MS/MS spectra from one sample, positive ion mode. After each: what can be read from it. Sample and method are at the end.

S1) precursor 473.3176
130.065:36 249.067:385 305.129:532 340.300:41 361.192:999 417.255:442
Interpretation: Main product ions: 417.255 C25H38O3P+, 361.192 C21H30O3P+, 305.129 C17H22O3P+, 249.067 C13H14O3P+. Likely formula C29H45O3P ([M+H]+, ion C29H46O3P+). Likely class: Benzene and substituted derivatives. Retention 4.0 min. CE 35.
Structure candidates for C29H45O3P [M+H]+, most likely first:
CC(C)(C)c1ccc(OP(C)(=O)Oc2ccc(C(C)(C)C)cc2C(C)(C)C)c(C(C)(C)C)c1 (0.25)
bis(2,4-ditert-butylphenyl) methyl phosphite, COP(Oc1ccc(C(C)(C)C)cc1C(C)(C)C)Oc1ccc(C(C)(C)C)cc1C(C)(C)C (0.14)
Cc1cc(C(C)(C)C)c(OP(O)Oc2ccc(C(C)(C)C)cc2C(C)(C)C)c(C(C)(C)C)c1 (0.11)
something else (0.50)

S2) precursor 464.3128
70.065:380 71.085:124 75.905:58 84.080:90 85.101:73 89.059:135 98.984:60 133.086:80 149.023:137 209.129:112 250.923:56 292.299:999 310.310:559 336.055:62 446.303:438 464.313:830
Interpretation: The ion is C23H47NO6P+. Likely class: Glycerophospholipids. Retention 2.7 min. CE 35.

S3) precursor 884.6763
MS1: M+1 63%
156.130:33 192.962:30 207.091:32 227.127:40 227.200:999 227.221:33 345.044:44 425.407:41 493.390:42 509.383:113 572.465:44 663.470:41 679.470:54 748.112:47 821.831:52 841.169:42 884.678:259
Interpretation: Unknown. Retention 3.6 min. CE 35.

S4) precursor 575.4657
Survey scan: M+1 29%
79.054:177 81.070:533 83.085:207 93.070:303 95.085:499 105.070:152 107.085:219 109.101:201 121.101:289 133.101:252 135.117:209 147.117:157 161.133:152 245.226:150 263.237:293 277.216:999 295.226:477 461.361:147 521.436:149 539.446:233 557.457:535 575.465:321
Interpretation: Best ion formula, uncertain: C36H63O5+. Retention 2.4 min. CE 35.

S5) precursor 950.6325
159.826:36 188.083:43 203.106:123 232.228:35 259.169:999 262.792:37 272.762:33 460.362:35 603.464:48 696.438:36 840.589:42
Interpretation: No confident match or formula. Retention 3.2 min. CE 35.

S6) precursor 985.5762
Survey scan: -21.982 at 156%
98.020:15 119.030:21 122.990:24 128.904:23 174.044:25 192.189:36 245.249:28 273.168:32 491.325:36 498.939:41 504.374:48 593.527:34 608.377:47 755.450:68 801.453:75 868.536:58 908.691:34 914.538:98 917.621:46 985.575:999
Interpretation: Unassigned. Retention 3.3 min. CE 35.

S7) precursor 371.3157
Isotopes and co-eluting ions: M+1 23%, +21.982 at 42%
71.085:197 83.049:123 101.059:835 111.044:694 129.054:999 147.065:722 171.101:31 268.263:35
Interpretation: Assigned ions: 147.065 C6H11O4+, 129.054 C6H9O3+, 111.044 C6H7O2+, 101.059 C5H9O2+, 83.049 C5H7O+, 71.085 C5H11+. Neutral formula C22H42O4 ([M+H]+); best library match Di(2-ethylhexyl) adipate, SMILES CCCCC(CC)COC(=O)CCCCC(=O)OCC(CC)CCCC. Belongs to Lipids and lipid-like molecules / Fatty Acyls. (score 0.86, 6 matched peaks). Retention 3.8 min. CE 35.

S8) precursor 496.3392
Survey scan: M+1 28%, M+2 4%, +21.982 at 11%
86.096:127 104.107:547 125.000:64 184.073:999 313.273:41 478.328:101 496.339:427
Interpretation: Lipid: LPC 16:0 (C24H50NO7P, [M+H]+). The spectrum gives chain length, not branching or attachment site. Retention 2.4 min. CE 35.

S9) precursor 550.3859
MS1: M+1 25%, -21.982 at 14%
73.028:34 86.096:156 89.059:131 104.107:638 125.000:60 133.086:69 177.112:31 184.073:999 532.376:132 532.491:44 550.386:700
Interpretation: Fragment formulas: 184.073 C5H15NO4P+, 104.107 C5H14NO+. LPC 20:1, C28H56NO7P, [M+H]+; lysophosphatidylcholine by its class-specific fragments. Retention 2.8 min. CE 35.

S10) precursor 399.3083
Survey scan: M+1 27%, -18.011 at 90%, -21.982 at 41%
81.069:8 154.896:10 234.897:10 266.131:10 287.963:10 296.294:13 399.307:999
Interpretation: Not annotated. Retention 3.8 min. CE 35.

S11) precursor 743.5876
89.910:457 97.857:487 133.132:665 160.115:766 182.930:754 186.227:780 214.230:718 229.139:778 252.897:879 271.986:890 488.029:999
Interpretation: No annotation. Retention 4.2 min. CE 35.

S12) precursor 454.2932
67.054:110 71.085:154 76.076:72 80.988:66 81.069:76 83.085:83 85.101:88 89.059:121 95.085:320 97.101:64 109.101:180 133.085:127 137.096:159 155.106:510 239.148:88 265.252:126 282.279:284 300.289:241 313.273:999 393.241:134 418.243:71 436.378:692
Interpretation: Fragments: 313.273 C19H37O3+, 155.106 C9H15O2+, 95.085 C7H11+. Lipid: LPE 16:0 (C21H44NO7P, [M+H]+). Retention 2.5 min. CE 35.

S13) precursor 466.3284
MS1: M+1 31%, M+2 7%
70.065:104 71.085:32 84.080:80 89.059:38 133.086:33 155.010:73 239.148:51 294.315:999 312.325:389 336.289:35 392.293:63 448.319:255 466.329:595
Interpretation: Likely formula C23H48NO6P ([M+H]+, ion C23H49NO6P+). Likely class: Glycerophospholipids. Retention 3.1 min. CE 35.

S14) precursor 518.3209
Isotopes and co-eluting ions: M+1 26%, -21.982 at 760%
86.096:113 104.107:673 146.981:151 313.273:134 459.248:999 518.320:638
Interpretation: Fragment formulas: 459.248 C21H41NaO7P+, 313.273 C19H37O3+, 146.981 C2H5NaO4P+, 104.107 C5H14NO+, 86.096 C5H12N+. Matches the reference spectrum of LPC 16:0: C24H50NO7P, ion [M+Na]+. Class: lysophosphatidylcholine. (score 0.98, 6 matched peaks). Retention 2.4 min. CE 35.

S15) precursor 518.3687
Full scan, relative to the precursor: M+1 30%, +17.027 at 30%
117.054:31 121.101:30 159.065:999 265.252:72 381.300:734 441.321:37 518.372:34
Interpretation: Fragment formulas: 381.300 C23H41O4+, 265.252 C18H33O+, 159.065 C7H11O4+. Likely formula C27H48O8 ([M+NH4]+, ion C27H52NO8+). Retention 2.7 min. CE 35.
Structure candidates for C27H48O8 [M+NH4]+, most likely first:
2,3-diacetyloxypropyl 12-acetyloxyoctadecanoate, CCCCCCC(CCCCCCCCCCC(=O)OCC(COC(C)=O)OC(C)=O)OC(C)=O (0.45)
1,3-diacetyloxypropan-2-yl 12-acetyloxyoctadecanoate, CCCCCCC(CCCCCCCCCCC(=O)OC(COC(C)=O)COC(C)=O)OC(C)=O (0.07)
CCCCCCCC(CCCCCCCCCC(=O)OCC(COC(C)=O)OC(C)=O)OC(C)=O (0.06)
2,3-diacetyloxypropyl 9-acetyloxyoctadecanoate, CCCCCCCCCC(CCCCCCCC(=O)OCC(COC(C)=O)OC(C)=O)OC(C)=O (0.04)
1,3-diacetyloxypropan-2-yl 10-acetyloxyoctadecanoate, CCCCCCCCC(CCCCCCCCC(=O)OC(COC(C)=O)COC(C)=O)OC(C)=O (0.03)
something else (0.35)

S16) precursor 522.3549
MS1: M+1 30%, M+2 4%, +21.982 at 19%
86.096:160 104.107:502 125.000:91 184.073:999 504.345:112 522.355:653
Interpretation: Fragments: 184.073 C5H15NO4P+, 104.107 C5H14NO+, 86.096 C5H12N+. lysophosphatidylcholine; LPC 18:1; C26H52NO7P; [M+H]+. The chain is known only by its carbons and double bonds. Retention 2.4 min. CE 35.

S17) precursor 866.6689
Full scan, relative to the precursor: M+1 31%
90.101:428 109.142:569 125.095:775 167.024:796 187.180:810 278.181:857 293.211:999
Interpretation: No confident match or formula. Retention 4.2 min. CE 35.

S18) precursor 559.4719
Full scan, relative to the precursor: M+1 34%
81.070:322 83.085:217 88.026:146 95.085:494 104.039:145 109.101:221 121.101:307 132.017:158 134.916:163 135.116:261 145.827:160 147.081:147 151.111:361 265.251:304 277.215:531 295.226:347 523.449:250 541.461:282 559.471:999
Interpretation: Best ion formula, uncertain: C36H63O4+. Retention 4.2 min. CE 35.

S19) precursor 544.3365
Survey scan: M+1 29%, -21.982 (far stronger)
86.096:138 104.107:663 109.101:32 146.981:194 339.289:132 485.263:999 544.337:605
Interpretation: Neutral losses: C3H9N (trimethylamine) to 485.263. Diagnostic: 104.107 choline. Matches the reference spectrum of LPC 18:1: C26H52NO7P, ion [M+Na]+. The chain is known only by its carbons and double bonds. Class: lysophosphatidylcholine. Retention 2.4 min. CE 35.

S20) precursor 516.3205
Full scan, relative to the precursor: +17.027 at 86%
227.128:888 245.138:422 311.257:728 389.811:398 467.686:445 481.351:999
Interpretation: No confident match or formula. Retention 2.6 min. CE 35.

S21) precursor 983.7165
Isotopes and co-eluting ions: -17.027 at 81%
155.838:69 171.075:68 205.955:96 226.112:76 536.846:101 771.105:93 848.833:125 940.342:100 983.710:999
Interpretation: No confident match or formula. Retention 3.4 min. CE 35.

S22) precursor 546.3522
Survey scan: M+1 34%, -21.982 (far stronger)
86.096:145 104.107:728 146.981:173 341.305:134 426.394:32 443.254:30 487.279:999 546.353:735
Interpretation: [M+Na]+ of LPC 18:0, C26H54NO7P; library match, given at the level the spectrum supports. Branching and the place of the chain on the backbone are not determined. Belongs to lysophosphatidylcholine. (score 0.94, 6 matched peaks). Retention 2.8 min. CE 35.

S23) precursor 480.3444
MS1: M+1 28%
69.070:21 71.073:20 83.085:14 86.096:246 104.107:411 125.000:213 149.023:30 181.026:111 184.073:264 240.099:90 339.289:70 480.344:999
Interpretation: Assigned ions: 184.073 C5H15NO4P+, 104.107 C5H14NO+, 86.096 C5H12N+. Likely formula C24H50NO6P ([M+H]+, ion C24H51NO6P+). Likely class: Glycerophospholipids. Retention 2.5 min. CE 35.

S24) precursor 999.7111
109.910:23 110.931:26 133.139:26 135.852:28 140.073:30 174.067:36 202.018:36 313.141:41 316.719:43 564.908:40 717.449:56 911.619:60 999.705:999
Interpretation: Unassigned. Retention 3.5 min. CE 35.

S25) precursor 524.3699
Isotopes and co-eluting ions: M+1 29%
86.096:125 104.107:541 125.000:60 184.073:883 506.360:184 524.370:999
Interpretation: Fragments: 506.360 C26H53NO6P+, 184.073 C5H15NO4P+, 104.107 C5H14NO+, 86.096 C5H12N+. Fragments are those of a lysophosphatidylcholine. Mass fits LPC 18:0, C26H54NO7P, as [M+H]+. Retention 2.8 min. CE 35.

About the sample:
Acquired on: Obitrap ID-X Tribrid
Method: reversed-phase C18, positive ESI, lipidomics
Run type: pooled QC
This injection: material: Bone
Dataset: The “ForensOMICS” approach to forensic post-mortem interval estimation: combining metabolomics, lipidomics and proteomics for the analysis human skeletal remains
